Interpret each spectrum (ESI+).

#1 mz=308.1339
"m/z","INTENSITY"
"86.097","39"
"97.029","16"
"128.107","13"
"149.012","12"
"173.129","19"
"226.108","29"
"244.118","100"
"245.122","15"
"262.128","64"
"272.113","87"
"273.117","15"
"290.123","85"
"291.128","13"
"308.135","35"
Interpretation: C12H22NO8+; most likely C12H21NO8 as [M+H]+. No structure assigned. Class: Carboxylic acids and derivatives. (p = 0.96). tR 0.4 min.
Candidates for C12H21NO8 [M+H]+, with the chance of each: CC(C)CC(NC(=O)C1OC(O)C(O)C(O)C1O)C(=O)O (in silico) (10%) | something else (90%)

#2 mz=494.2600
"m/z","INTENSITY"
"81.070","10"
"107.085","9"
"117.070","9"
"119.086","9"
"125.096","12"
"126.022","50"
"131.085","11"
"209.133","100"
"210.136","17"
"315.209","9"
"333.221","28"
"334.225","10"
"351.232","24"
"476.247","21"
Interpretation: Composition C26H40NO6S+; not identified further. Class: Steroids and steroid derivatives. (p = 0.97). tR 2.8 min.
Candidates, with the chance of each: CC(CCC(=O)NCCS(=O)(=O)O)C1CCC2C3C(O)CC4=CC(=O)CCC4(C)C3CC(O)C12C as [M+H-H2O]+ (in silico) (12%) | CC(CCC(=O)NCCS(=O)(=O)O)C1CCC2C3C=CC4=CC(=O)CCC4(C)C3CC(O)C12C as [M+H]+ (in silico) (9%) | something else (79%)

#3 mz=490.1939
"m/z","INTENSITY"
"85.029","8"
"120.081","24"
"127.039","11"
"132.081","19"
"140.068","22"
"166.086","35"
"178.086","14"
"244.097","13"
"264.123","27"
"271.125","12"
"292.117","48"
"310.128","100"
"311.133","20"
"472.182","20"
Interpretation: C21H32NO12+; most likely C21H31NO12 as [M+H]+. No structure assigned. Class: Carboxylic acids and derivatives. (p = 0.96). tR 0.5 min.
Candidates for C21H31NO12 [M+H]+, with the chance of each: O=C(O)C(Cc1ccccc1)NCC1(O)OCC(O)C(OC2OC(CO)C(O)C(O)C2O)C1O (24%) | O=C(O)C(Cc1ccccc1)NCC1(O)OC(CO)C(OC2OC(CO)C(O)C(O)C2O)C1O (in silico) (6%) | something else (70%)

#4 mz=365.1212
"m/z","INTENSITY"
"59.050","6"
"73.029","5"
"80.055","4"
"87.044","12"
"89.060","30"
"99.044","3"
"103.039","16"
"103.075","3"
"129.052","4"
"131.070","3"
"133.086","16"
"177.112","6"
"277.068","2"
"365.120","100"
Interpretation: C16H22NaO8+; most likely C16H22O8 as [M+Na]+. No structure assigned. Class: Benzene and substituted derivatives. (p = 0.92). tR 2.2 min.

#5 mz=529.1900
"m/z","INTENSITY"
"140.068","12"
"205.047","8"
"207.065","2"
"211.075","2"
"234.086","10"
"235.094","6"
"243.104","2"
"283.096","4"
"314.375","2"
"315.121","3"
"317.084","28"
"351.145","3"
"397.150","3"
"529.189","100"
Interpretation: C22H34NaO13+; most likely C22H34O13 as [M+Na]+. No structure assigned. (p = 0.90). tR 1.7 min.

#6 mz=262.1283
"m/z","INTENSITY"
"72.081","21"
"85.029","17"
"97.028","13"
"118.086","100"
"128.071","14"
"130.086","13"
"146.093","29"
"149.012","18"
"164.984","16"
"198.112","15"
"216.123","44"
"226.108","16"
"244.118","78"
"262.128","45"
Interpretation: Composition C11H20NO6+; not identified further. Class: Carboxylic acids and derivatives. (p = 1.00). tR 0.4 min.

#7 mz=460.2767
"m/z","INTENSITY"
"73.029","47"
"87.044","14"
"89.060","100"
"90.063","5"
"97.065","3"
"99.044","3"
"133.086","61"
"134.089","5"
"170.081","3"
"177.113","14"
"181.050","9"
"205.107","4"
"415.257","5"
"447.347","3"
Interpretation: C19H42NO11+; most likely C19H38O11 as [M+NH4]+. No structure assigned. Class: Carboxylic acids and derivatives. (p = 0.95). tR 2.1 min.
Candidates for C19H38O11 [M+NH4]+, with the chance of each: O=COCCOCCOCCOCCOCCOCCOCCOCCOCCO (in silico) (21%) | something else (79%)

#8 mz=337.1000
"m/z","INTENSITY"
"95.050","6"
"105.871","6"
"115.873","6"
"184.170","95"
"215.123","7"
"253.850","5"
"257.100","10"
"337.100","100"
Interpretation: Unassigned. tR 1.4 min.

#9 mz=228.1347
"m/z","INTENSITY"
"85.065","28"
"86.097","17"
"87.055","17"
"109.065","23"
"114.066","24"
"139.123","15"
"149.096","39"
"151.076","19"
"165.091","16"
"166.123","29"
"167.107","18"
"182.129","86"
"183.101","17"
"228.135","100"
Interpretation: Tentative composition C10H18N3O3+. (p = 0.50). tR 1.4 min.

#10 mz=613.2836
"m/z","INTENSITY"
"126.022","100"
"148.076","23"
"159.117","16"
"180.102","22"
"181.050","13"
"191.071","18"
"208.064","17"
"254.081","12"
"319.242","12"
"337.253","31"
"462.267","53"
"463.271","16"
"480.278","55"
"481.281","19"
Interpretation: C26H49N2O10S2+; most likely C26H45NO10S2 as [M+NH4]+. No structure assigned. Class: Steroids and steroid derivatives. (p = 0.98). tR 2.9 min.
Candidates for C26H45NO10S2 [M+NH4]+, with the chance of each: CC(CCC(=O)NCCS(=O)(=O)O)C1CCC2C3C(OS(=O)(=O)O)C(O)C4CC(O)CCC4(C)C3CCC12C (16%) | something else (84%)

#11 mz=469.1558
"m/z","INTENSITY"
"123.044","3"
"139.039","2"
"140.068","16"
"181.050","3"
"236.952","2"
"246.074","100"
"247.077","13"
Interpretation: Unknown. tR 1.2 min.

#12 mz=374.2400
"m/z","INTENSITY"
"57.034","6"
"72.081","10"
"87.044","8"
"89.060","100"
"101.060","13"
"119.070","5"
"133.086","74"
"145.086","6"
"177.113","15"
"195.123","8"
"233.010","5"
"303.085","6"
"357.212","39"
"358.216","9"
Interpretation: C15H36NO9+; most likely C15H32O9 as [M+NH4]+. No structure assigned. Class: Glycerolipids. (p = 0.95). tR 1.6 min.
Candidates for C15H32O9 [M+NH4]+, with the chance of each: 1,3-bis[2-[2-(2-hydroxyethoxy)ethoxy]ethoxy]propan-2-ol, OCCOCCOCCOCC(O)COCCOCCOCCO (32%) | OCCOCCOCC(COCCOCCO)OCCOCCO (7%) | OCCOCCOCCOCCOCCOCCOCC(O)CO (4%) | something else (57%)

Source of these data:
Organism: Homo sapiens
Mass spectrometer: Q Exactive
This injection: method: C18 reverse phase, positive ESI, Q Exactive; extract: ethanol-water (9:1); time: day 2; material: feces
